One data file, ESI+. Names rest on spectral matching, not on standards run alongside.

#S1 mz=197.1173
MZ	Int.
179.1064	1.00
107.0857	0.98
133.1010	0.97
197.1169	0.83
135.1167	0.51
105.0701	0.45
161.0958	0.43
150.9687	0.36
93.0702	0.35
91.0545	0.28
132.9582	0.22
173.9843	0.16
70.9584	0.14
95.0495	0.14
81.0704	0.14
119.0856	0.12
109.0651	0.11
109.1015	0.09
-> Tentative: Loliolide (C11H16O3, [M+H]+), C1C(O)CC2(C)OC(=O)C=C2C1(C)C, or a close isomer. Belongs to Organoheterocyclic compounds / Benzofurans. Energy setting: 27.5.
Assigned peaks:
  81.0704: C6H9+
  91.0545: C7H7+
  93.0702: C7H9+
  95.0495: C6H7O+
  105.0701: C8H9+
  107.0857: C8H11+
  109.0651: C7H9O+
  109.1015: C8H13+
  119.0856: C9H11+
  133.1010: C10H13+
  135.1167: C10H15+
  161.0958: C11H13O+
  179.1064: C11H15O2+
  197.1169: precursor

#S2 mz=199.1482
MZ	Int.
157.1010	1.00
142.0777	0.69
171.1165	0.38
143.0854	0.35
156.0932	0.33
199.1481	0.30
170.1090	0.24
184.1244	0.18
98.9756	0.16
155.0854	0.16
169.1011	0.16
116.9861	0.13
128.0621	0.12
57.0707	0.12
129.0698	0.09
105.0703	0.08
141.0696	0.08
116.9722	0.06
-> Ion formula C15H19+; adduct and structure open. Confidence 1.00. Energy setting: 27.5.
Assigned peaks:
  57.0707: C4H9+
  105.0703: C8H9+
  128.0621: C10H8+•
  129.0698: C10H9+
  141.0696: C11H9+
  142.0777: C11H10+•
  143.0854: C11H11+
  155.0854: C12H11+
  156.0932: C12H12+•
  157.1010: C12H13+
  169.1011: C13H13+
  170.1090: C13H14+•
  171.1165: C13H15+
  184.1244: C14H16+•
  199.1481: precursor

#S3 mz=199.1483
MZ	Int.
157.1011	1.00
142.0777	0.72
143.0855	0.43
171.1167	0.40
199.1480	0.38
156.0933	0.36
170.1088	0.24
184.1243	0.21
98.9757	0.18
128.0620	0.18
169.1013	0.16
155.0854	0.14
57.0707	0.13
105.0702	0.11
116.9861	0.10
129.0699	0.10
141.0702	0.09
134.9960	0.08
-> Ion formula C15H19+; adduct and structure open. Confidence 1.00. Energy setting: 27.5.
Assigned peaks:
  57.0707: C4H9+
  105.0702: C8H9+
  128.0620: C10H8+•
  129.0699: C10H9+
  141.0702: C11H9+
  142.0777: C11H10+•
  143.0855: C11H11+
  155.0854: C12H11+
  156.0933: C12H12+•
  157.1011: C12H13+
  169.1013: C13H13+
  170.1088: C13H14+•
  171.1167: C13H15+
  184.1243: C14H16+•
  199.1480: precursor

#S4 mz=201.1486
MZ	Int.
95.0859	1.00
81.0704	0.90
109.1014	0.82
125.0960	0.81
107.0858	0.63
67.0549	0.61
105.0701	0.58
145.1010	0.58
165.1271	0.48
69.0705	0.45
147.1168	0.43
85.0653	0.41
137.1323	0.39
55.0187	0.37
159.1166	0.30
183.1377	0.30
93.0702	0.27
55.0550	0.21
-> Ion formula C11H21O3+; adduct and structure open. Confidence 1.00. Energy setting: 27.5.
Assigned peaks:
  55.0187: C3H3O+
  55.0550: C4H7+
  67.0549: C5H7+
  69.0705: C5H9+
  81.0704: C6H9+
  85.0653: C5H9O+
  93.0702: C7H9+
  95.0859: C7H11+
  105.0701: C8H9+
  107.0858: C8H11+
  109.1014: C8H13+
  125.0960: C8H13O+
  137.1323: C10H17+
  147.1168: C11H15+
  165.1271: C11H17O+
  183.1377: C11H19O2+

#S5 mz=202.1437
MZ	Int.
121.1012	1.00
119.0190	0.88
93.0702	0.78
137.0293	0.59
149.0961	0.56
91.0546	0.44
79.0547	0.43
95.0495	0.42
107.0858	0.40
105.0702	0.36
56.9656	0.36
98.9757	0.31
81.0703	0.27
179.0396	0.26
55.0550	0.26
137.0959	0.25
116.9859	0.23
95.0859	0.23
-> Ion formula C10H20NO3+; adduct and structure open. Confidence 0.99. Energy setting: 27.5.
Assigned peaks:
  55.0550: C4H7+
  79.0547: C6H7+
  81.0703: C6H9+
  91.0546: C7H7+
  93.0702: C7H9+
  95.0495: C6H7O+
  95.0859: C7H11+
  105.0702: C8H9+
  107.0858: C8H11+
  121.1012: C9H13+
  137.0959: C9H13O+
  149.0961: C10H13O+

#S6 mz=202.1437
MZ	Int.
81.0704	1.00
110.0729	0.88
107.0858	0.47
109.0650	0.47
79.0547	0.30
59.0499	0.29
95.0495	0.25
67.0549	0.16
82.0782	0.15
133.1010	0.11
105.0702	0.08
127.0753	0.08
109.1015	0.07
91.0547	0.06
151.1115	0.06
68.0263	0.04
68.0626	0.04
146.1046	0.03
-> Ion formula C10H20NO3+; adduct and structure open. Confidence 1.00. Energy setting: 27.5.
Assigned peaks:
  59.0499: C3H7O+
  67.0549: C5H7+
  79.0547: C6H7+
  81.0704: C6H9+
  91.0547: C7H7+
  95.0495: C6H7O+
  105.0702: C8H9+
  107.0858: C8H11+
  109.0650: C7H9O+
  109.1015: C8H13+
  127.0753: C7H11O2+

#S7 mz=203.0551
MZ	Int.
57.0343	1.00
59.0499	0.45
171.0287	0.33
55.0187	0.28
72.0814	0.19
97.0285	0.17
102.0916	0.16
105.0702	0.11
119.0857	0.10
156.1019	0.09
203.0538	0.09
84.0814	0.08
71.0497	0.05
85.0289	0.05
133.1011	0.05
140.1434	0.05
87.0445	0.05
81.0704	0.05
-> Ion formula C8H11O6+; adduct and structure open. Confidence 0.99. Energy setting: 27.5.
Assigned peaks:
  55.0187: C3H3O+
  57.0343: C3H5O+
  59.0499: C3H7O+
  71.0497: C4H7O+
  81.0704: C6H9+
  85.0289: C4H5O2+
  87.0445: C4H7O2+
  97.0285: C5H5O2+
  171.0287: C7H7O5+
  203.0538: precursor

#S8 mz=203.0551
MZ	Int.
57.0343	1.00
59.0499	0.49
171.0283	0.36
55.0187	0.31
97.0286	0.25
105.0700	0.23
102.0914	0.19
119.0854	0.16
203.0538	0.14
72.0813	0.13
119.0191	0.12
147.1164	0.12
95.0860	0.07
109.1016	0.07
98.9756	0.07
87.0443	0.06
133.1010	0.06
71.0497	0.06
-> Ion formula C8H11O6+; adduct and structure open. Confidence 0.99. Energy setting: 27.5.
Assigned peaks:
  55.0187: C3H3O+
  57.0343: C3H5O+
  59.0499: C3H7O+
  71.0497: C4H7O+
  87.0443: C4H7O2+
  97.0286: C5H5O2+
  171.0283: C7H7O5+
  203.0538: precursor

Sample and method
Organism listed for the study: Illicium henryi
Mass spectrometer: Q Exactive
Study: Reference metabolome of Illicium henryi, several tissues, redundant spectra removed
